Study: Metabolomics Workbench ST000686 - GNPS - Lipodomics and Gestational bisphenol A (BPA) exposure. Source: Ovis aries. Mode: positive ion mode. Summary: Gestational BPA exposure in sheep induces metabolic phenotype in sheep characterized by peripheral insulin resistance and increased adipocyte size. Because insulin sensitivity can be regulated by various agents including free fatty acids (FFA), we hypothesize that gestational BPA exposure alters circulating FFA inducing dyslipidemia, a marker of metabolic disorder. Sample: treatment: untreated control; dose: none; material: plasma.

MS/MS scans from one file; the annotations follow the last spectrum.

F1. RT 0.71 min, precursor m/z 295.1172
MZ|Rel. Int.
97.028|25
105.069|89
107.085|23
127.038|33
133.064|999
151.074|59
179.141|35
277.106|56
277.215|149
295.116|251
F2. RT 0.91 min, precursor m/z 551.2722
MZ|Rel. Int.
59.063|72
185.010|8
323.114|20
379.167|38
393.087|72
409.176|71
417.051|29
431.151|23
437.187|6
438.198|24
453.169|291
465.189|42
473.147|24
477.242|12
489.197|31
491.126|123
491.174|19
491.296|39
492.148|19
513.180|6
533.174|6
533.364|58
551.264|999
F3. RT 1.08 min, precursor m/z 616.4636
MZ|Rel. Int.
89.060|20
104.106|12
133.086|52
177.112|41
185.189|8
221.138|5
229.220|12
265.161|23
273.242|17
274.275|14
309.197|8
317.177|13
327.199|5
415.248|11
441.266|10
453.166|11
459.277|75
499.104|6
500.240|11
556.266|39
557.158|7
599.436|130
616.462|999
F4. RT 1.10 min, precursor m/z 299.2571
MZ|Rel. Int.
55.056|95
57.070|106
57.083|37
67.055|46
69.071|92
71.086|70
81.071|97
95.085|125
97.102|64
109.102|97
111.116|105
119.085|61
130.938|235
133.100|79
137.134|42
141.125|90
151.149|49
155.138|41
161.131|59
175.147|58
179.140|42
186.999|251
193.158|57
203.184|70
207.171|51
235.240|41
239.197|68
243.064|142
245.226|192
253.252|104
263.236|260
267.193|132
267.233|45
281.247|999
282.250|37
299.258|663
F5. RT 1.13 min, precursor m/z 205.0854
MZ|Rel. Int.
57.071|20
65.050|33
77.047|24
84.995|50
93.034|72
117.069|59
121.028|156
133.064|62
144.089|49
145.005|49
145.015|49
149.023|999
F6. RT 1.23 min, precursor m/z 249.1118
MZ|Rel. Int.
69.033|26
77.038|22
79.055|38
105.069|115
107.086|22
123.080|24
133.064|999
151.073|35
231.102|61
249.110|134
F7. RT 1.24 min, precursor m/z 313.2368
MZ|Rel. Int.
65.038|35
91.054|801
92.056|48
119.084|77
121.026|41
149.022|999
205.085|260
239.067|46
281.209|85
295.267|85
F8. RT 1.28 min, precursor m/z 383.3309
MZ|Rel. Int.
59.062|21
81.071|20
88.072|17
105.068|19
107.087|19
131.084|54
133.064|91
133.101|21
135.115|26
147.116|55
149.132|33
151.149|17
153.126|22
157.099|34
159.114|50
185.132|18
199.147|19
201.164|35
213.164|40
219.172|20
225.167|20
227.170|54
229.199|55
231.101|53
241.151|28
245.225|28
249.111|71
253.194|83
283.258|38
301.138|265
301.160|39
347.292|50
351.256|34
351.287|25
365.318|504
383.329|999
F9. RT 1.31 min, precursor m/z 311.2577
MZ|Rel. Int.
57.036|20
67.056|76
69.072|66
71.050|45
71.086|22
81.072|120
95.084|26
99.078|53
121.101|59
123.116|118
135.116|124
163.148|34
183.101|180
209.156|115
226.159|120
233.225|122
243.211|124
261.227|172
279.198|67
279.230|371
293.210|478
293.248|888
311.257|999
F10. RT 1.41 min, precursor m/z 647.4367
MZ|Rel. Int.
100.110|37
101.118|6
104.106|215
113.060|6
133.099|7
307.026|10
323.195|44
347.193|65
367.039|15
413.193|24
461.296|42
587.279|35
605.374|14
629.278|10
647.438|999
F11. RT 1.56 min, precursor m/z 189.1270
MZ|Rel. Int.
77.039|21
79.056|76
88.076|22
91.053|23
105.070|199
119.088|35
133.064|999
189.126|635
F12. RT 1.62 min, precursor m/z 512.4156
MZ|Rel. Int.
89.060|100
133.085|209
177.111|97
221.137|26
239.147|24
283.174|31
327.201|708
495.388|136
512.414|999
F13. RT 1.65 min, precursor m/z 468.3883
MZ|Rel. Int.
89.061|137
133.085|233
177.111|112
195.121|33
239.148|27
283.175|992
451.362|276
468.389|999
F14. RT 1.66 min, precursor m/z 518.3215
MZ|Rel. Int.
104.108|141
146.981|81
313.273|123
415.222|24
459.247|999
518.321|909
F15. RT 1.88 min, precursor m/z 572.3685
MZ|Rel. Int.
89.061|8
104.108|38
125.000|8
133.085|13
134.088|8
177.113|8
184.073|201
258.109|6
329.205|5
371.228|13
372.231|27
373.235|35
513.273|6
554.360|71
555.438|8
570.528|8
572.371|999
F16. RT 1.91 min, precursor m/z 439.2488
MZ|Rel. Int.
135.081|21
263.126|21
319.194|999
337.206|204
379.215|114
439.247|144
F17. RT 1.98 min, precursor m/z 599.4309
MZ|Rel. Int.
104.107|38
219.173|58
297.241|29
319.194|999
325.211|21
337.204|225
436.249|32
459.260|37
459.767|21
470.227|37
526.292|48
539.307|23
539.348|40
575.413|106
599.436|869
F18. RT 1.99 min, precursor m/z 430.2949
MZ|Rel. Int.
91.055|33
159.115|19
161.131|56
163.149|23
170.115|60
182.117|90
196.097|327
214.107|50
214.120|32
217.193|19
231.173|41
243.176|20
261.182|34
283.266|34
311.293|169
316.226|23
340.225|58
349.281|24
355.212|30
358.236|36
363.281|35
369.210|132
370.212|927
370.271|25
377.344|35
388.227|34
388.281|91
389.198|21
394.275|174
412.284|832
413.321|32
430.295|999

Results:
F1 (295.1172): Level 3: related to the [M+H-H2O]+ ion of Glucopyranose, 1-O-[(2E)-3-(2-hydroxyphenyl)-1-oxo-2-propen-1-yl]-, O=C(C=Cc1ccccc1O)OC1OC(CO)C(O)C(O)C1O, with +H2 -O (-13.9793 Da). That gives C15H19O6+. The link is tentative.
Annotated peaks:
- 97.028 C5H5O2+
- 105.069 C8H9+
- 127.038 C6H7O3+
- 133.064 C9H9O+
- 151.074 C9H11O2+
- 277.106 C15H17O5+ (loss of H2O)
- 295.116 precursor
F2 (551.2722): No annotation.
F3 (616.4636): Likely formula C30H62O11 ([M+NH4]+, ion C30H66NO11+). Estimated probability 0.98.
Possible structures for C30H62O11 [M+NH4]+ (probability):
- CCCCCCCCCCOCCOCCOCCOCCOCCOCCOCCOCCOCCOCCO (0.45)
- CCCCCCC(CCC)OCCOCCOCCOCCOCCOCCOCCOCCOCCOCCO (0.05)
- not listed (0.50)
Annotated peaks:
- 89.060 C4H9O2+
- 133.086 C6H13O3+
- 177.112 C8H17O4+
- 185.189 C12H25O+
- 221.138 C10H21O5+
- 273.242 C16H33O3+
- 274.275 C16H36NO2+
- 459.277 C20H43O11+
- 599.436 C30H63O11+ (loss of NH3)
- 616.462 precursor
F4 (299.2571): Likely formula C18H34O3 ([M+H]+, ion C18H35O3+). Likely class: Fatty Acyls. Estimated probability 0.95.
Possible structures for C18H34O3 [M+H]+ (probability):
- 10-Oxooctadecanoic acid, CCCCCCCCC(=O)CCCCCCCCC(=O)O (0.16)
- FA 18:1+1O, CCCCCCCCC1OC1CCCCCCCC(=O)O (0.07)
- 9-Oxooctadecanoic acid, CCCCCCCCCC(=O)CCCCCCCC(=O)O (0.04)
- 8-oxo-octadecanoic acid, CCCCCCCCCCC(=O)CCCCCCC(=O)O (0.04)
- not listed (0.69)
Annotated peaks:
- 57.070 C4H9+
- 67.055 C5H7+
- 71.086 C5H11+
- 81.071 C6H9+
- 95.085 C7H11+
- 97.102 C7H13+
- 109.102 C8H13+
- 111.116 C8H15+
- 119.085 C9H11+
- 151.149 C11H19+
- 245.226 C18H29+ (loss of 3 H2O)
- 253.252 C17H33O+ (loss of CH2O2)
- 263.236 C18H31O+ (loss of 2 H2O)
- 267.233 C17H31O2+ (loss of CH4O)
- 281.247 C18H33O2+ (loss of H2O)
- 299.258 precursor
F5 (205.0854): Composition C12H13O3+; not identified further. Likely class: Benzene and substituted derivatives.
Annotated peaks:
- 93.034 C6H5O+
- 117.069 C9H9+ (loss of C3H4O3)
- 121.028 C7H5O2+ (loss of C5H8O)
- 133.064 C9H9O+ (loss of C3H4O2)
- 149.023 C8H5O3+ (loss of C4H8)
F6 (249.1118): Composition C14H17O4+; not identified further.
Annotated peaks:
- 105.069 C8H9+
- 133.064 C9H9O+
- 231.102 C14H15O3+ (loss of H2O)
- 249.110 precursor
F7 (313.2368): Not annotated.
F8 (383.3309): Composition C27H43O+; not identified further.
Possible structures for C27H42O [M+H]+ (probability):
- 7-dehydrodesmosterol, CC(C)=CCCC(C)C1CCC2C3=CC=C4CC(O)CCC4(C)C3CCC21C (0.35)
- CC=C(C)CCC(C)C1CCC2C3=CC=C4CC(O)CCC4(C)C3CCC21C (0.12)
- CC(C)C(C)C=CCC1CCC2C3=CC=C4CC(O)CCC4(C)C3CCC12C (0.07)
- not listed (0.46)
Annotated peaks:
- 81.071 C6H9+
- 133.064 C9H9O+
- 133.101 C10H13+
- 147.116 C11H15+
- 149.132 C11H17+
- 153.126 C10H17O+
- 201.164 C15H21+
- 213.164 C16H21+
- 245.225 C18H29+
- 253.194 C19H25+
- 365.318 C27H41+ (loss of H2O)
- 383.329 precursor
F9 (311.2577): Composition C19H35O3+; not identified further. Estimated probability 0.99.
Annotated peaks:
- 71.050 C4H7O+
- 121.101 C9H13+
- 123.116 C9H15+
- 135.116 C10H15+
- 183.101 C10H15O3+
- 233.225 C17H29+ (loss of C2H6O3)
- 243.211 C18H27+ (loss of CH8O3)
- 279.230 C18H31O2+ (loss of CH4O)
- 293.248 C19H33O2+ (loss of H2O)
- 311.257 precursor
F10 (647.4367): No confident match or formula.
F11 (189.1270): Composition C13H17O+; not identified further. Estimated probability 0.99.
Possible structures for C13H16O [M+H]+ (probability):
- 1-(4-ethylphenyl)-3-methylbut-2-en-1-one, CCc1ccc(C(=O)C=C(C)C)cc1 (0.12)
- not listed (0.88)
Annotated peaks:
- 105.070 C8H9+ (loss of C5H8O)
- 133.064 C9H9O+ (loss of C4H8)
- 189.126 precursor
F12 (512.4156): Likely formula C26H54O8 ([M+NH4]+, ion C26H58NO8+).
Possible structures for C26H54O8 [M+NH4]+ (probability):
- Dodecylheptaglycol, CCCCCCCCCCCCOCCOCCOCCOCCOCCOCCOCCO (0.18)
- CCCCCCCCCCC(C)OCCOCCOCCOCCOCCOCCOCCO (in silico) (0.07)
- CCCCCCCC(CCCC)OCCOCCOCCOCCOCCOCCOCCO (0.06)
- not listed (0.69)
Annotated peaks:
- 89.060 C4H9O2+
- 133.085 C6H13O3+
- 177.111 C8H17O4+
- 283.174 C12H27O7+
- 327.201 C14H31O8+
- 495.388 C26H55O8+ (loss of NH3)
- 512.414 precursor
F13 (468.3883): Likely formula C24H50O7 ([M+NH4]+, ion C24H54NO7+). Estimated probability 0.98.
Possible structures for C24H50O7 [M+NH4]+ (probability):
- Hexaethylene glycol monododecyl ether, CCCCCCCCCCCCOCCOCCOCCOCCOCCOCCO (0.45)
- CCCCCCCCCCC(C)OCCOCCOCCOCCOCCOCCO (in silico) (0.04)
- CCCCCCCC(CCCC)OCCOCCOCCOCCOCCOCCO (0.03)
- not listed (0.48)
Annotated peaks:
- 283.175 C12H27O7+
- 451.362 C24H51O7+ (loss of NH3)
- 468.389 precursor
F14 (518.3215): C24H50NO7P, seen as [M+Na]+: LPC 16:0.
Annotated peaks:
- 104.108 C5H14NO+
- 146.981 C2H5NaO4P+
- 313.273 C19H37O3+
- 459.247 C21H41NaO7P+ (loss of C3H9N)
- 518.321 precursor
F15 (572.3685): [M+H]+ of LPC 22:4, C30H54NO7P (rule-based lipid annotation). The chain is known only by its carbons and double bonds.
Annotated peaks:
- 104.108 C5H14NO+
- 184.073 C5H15NO4P+
- 372.231 C19H35NO4P+
- 373.235 C16H38O7P+
- 554.360 C30H53NO6P+ (loss of H2O)
- 572.371 precursor
F16 (439.2488): No confident match or formula.
F17 (599.4309): Unknown.
F18 (430.2949): Best ion formula, uncertain: C26H40NO4+. Estimated probability 0.71.
Annotated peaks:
- 161.131 C12H17+
- 182.117 C10H16NO2+
- 196.097 C10H14NO3+
- 214.107 C10H16NO4+
- 231.173 C16H23O+
- 340.225 C22H30NO2+ (loss of C4H10O2)
- 370.212 C23H30O4+•
- 394.275 C26H36NO2+ (loss of 2 H2O)
- 412.284 C26H38NO3+ (loss of H2O)
- 430.295 precursor
